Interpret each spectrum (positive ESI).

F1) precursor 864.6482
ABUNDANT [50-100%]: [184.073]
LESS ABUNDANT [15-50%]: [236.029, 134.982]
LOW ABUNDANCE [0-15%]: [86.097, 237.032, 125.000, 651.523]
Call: PC 42:5, C50H90NO8P, [M+H]+; phosphatidylcholine by its class-specific fragments. Sum composition; the individual chains are not resolved. RT 21.3 min.
Annotated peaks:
  m/z 86.097 C5H12N+
  m/z 125.000 C2H6O4P+
  m/z 184.073 C5H15NO4P+

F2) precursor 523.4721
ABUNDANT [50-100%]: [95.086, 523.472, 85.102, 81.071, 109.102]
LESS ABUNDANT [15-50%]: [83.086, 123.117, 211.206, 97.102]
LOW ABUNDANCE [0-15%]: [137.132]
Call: Ion formula probably C33H63O4+. Estimated probability 0.66. RT 21.0 min.
Annotated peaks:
  m/z 81.071 C6H9+
  m/z 83.086 C6H11+
  m/z 85.102 C6H13+
  m/z 95.086 C7H11+
  m/z 97.102 C7H13+
  m/z 109.102 C8H13+
  m/z 123.117 C9H15+
  m/z 137.132 C10H17+
  m/z 211.206 C14H27O+
  m/z 523.472 C33H63O4+ precursor

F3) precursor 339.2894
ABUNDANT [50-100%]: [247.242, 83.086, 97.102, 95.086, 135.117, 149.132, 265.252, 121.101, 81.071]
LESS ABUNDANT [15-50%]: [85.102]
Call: The ion is C21H39O3+. Class: Glycerolipids. Possibly formed in the source. Estimated probability 1.00. RT 21.0 min.
Annotated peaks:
  m/z 81.071 C6H9+
  m/z 83.086 C6H11+
  m/z 85.102 C6H13+
  m/z 95.086 C7H11+
  m/z 97.102 C7H13+
  m/z 121.101 C9H13+
  m/z 135.117 C10H15+
  m/z 149.132 C11H17+
  m/z 247.242 C18H31+

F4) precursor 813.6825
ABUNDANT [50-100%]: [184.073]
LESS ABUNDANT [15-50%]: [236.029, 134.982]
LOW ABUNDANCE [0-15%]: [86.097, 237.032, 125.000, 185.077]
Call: Fragments are those of a sphingomyelin. Mass fits SM 42:2;O2, C47H93N2O6P, as [M+H]+. RT 21.4 min.
Annotated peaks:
  m/z 86.097 C5H12N+
  m/z 125.000 C2H6O4P+
  m/z 184.073 C5H15NO4P+

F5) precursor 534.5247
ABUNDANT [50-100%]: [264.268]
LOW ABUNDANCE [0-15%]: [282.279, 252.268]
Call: Fragments are those of a ceramide. Mass fits Cer 18:1;O2/17:0, C35H69NO3, as [M+H-H2O]+. Double-bond positions are not determined. RT 20.8 min.

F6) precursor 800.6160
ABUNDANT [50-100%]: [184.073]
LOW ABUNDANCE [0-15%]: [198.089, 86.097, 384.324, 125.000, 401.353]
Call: The ion is C45H87NO8P+. Class: Glycerophospholipids. Estimated probability 1.00. RT 21.0 min.
Annotated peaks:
  m/z 86.097 C5H12N+
  m/z 125.000 C2H6O4P+
  m/z 184.073 C5H15NO4P+
  m/z 198.089 C6H17NO4P+

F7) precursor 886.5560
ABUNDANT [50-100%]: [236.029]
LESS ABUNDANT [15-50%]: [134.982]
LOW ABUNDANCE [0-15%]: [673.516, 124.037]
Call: Not annotated. RT 20.6 min.

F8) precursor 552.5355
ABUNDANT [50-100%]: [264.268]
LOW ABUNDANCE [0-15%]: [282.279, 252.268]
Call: ceramide; Cer 18:1;O2/17:0; C35H69NO3; [M+H]+. RT 20.7 min.

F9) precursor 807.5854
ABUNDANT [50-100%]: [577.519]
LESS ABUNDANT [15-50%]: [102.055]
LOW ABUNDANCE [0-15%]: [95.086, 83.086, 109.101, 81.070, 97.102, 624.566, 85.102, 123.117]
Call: The ion is C45H85NaO8P+. Another ion of the same compound would help confirm this. Estimated probability 0.91. RT 21.6 min.
Annotated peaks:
  m/z 81.070 C6H9+
  m/z 83.086 C6H11+
  m/z 85.102 C6H13+
  m/z 95.086 C7H11+
  m/z 97.102 C7H13+
  m/z 109.101 C8H13+
  m/z 123.117 C9H15+
  m/z 577.519 C35H70NaO4+

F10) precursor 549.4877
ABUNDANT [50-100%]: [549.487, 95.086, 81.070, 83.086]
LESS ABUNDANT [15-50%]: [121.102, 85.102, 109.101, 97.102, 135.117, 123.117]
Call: The ion is C35H65O4+. Class: Glycerolipids. Estimated probability 1.00. RT 21.2 min.
Annotated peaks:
  m/z 81.070 C6H9+
  m/z 83.086 C6H11+
  m/z 85.102 C6H13+
  m/z 95.086 C7H11+
  m/z 97.102 C7H13+
  m/z 109.101 C8H13+
  m/z 121.102 C9H13+
  m/z 123.117 C9H15+
  m/z 135.117 C10H15+
  m/z 549.487 C35H65O4+ precursor

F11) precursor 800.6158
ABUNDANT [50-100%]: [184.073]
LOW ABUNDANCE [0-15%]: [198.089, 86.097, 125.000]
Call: The ion is C45H87NO8P+. Class: Glycerophospholipids. Estimated probability 1.00. RT 20.4 min.
Annotated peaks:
  m/z 86.097 C5H12N+
  m/z 125.000 C2H6O4P+
  m/z 184.073 C5H15NO4P+
  m/z 198.089 C6H17NO4P+

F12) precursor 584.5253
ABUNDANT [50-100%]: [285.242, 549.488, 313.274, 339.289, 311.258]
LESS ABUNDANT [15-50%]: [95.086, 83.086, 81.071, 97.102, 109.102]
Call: Lipid: DG 32:1 (C35H66O5, [M+NH4]+). Sum composition; the individual chains are not resolved. RT 21.0 min.
Annotated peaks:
  m/z 81.071 C6H9+
  m/z 83.086 C6H11+
  m/z 95.086 C7H11+
  m/z 97.102 C7H13+
  m/z 109.102 C8H13+

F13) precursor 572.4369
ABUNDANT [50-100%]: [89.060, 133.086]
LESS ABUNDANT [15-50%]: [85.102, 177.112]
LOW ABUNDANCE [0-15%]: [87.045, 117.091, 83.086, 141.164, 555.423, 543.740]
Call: Ion C28H62NO10+, likely [M+NH4]+ of C28H58O10; structure open. Class: Organooxygen compounds. Estimated probability 0.97. RT 20.8 min.
Possible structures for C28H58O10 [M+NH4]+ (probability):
  0.41 CCCCCCCCCCOCCOCCOCCOCCOCCOCCOCCOCCOCCO
  0.05 CC(C)CCCCCCCOCCOCCOCCOCCOCCOCCOCCOCCOCCO
  0.54 not listed
Annotated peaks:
  m/z 83.086 C6H11+
  m/z 85.102 C6H13+
  m/z 87.045 C4H7O2+
  m/z 89.060 C4H9O2+
  m/z 117.091 C6H13O2+
  m/z 133.086 C6H13O3+
  m/z 141.164 C10H21+

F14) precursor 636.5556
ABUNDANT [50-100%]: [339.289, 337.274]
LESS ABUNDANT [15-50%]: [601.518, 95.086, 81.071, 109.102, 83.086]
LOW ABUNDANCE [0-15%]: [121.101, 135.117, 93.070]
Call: DG 18:1_18:2, C39H70O5, [M+NH4]+; diacylglycerol by its class-specific fragments. Chain lengths come from the fragments; sn-positions and double-bond positions are open. RT 21.4 min.
Annotated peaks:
  m/z 81.071 C6H9+
  m/z 83.086 C6H11+
  m/z 93.070 C7H9+
  m/z 95.086 C7H11+
  m/z 109.102 C8H13+
  m/z 121.101 C9H13+
  m/z 135.117 C10H15+

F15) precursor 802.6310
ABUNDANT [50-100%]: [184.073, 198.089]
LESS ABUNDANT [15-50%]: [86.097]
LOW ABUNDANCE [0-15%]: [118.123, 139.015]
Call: Level 3: PC 37:1 | C45H88NO8P | [M+H]+. Sum composition; the individual chains are not resolved. RT 21.6 min.
Annotated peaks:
  m/z 86.097 C5H12N+
  m/z 118.123 C6H16NO+
  m/z 139.015 C3H8O4P+
  m/z 184.073 C5H15NO4P+
  m/z 198.089 C6H17NO4P+

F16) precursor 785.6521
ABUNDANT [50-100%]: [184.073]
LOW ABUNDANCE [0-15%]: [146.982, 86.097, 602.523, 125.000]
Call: Lipid SM 40:2;O2 (C45H89N2O6P, [M+H]+); chains and positions are not fixed. Estimated probability 0.96. RT 21.7 min.
Annotated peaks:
  m/z 86.097 C5H12N+
  m/z 125.000 C2H6O4P+
  m/z 184.073 C5H15NO4P+

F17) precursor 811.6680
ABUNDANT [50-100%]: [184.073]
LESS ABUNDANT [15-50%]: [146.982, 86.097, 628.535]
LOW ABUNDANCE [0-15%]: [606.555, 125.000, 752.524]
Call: Lipid SM 42:3;O2 (C47H91N2O6P, [M+H]+); chains and positions are not fixed. Estimated probability 0.95. RT 21.2 min.
Annotated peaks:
  m/z 86.097 C5H12N+
  m/z 125.000 C2H6O4P+
  m/z 184.073 C5H15NO4P+

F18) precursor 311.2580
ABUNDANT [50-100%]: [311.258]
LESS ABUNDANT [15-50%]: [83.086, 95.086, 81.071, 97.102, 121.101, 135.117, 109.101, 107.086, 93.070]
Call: The ion is C19H35O3+. Class: Glycerolipids. Estimated probability 1.00. RT 21.1 min.
Annotated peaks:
  m/z 81.071 C6H9+
  m/z 83.086 C6H11+
  m/z 93.070 C7H9+
  m/z 95.086 C7H11+
  m/z 97.102 C7H13+
  m/z 107.086 C8H11+
  m/z 109.101 C8H13+
  m/z 121.101 C9H13+
  m/z 135.117 C10H15+
  m/z 311.258 C19H35O3+ precursor

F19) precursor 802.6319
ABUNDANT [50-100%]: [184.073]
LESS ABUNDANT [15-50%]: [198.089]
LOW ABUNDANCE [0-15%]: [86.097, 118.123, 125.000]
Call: phosphatidylcholine; PC 37:1; C45H88NO8P; [M+H]+. Sum composition; the individual chains are not resolved. RT 22.2 min.
Annotated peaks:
  m/z 86.097 C5H12N+
  m/z 118.123 C6H16NO+
  m/z 125.000 C2H6O4P+
  m/z 184.073 C5H15NO4P+
  m/z 198.089 C6H17NO4P+

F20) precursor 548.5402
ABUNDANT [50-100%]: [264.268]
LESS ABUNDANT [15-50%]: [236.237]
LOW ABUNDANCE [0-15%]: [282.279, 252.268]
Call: Fragments are those of a ceramide. Mass fits Cer 18:1;O2/18:0, C36H71NO3, as [M+H-H2O]+. RT 22.0 min.

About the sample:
Source: Homo sapiens
Acquired on: Exactive (Thermo Scientific)
Treatment: untreated control
Strain: HepG2
Material: hepatoma cells
Extract: chloroform/methanol
Study: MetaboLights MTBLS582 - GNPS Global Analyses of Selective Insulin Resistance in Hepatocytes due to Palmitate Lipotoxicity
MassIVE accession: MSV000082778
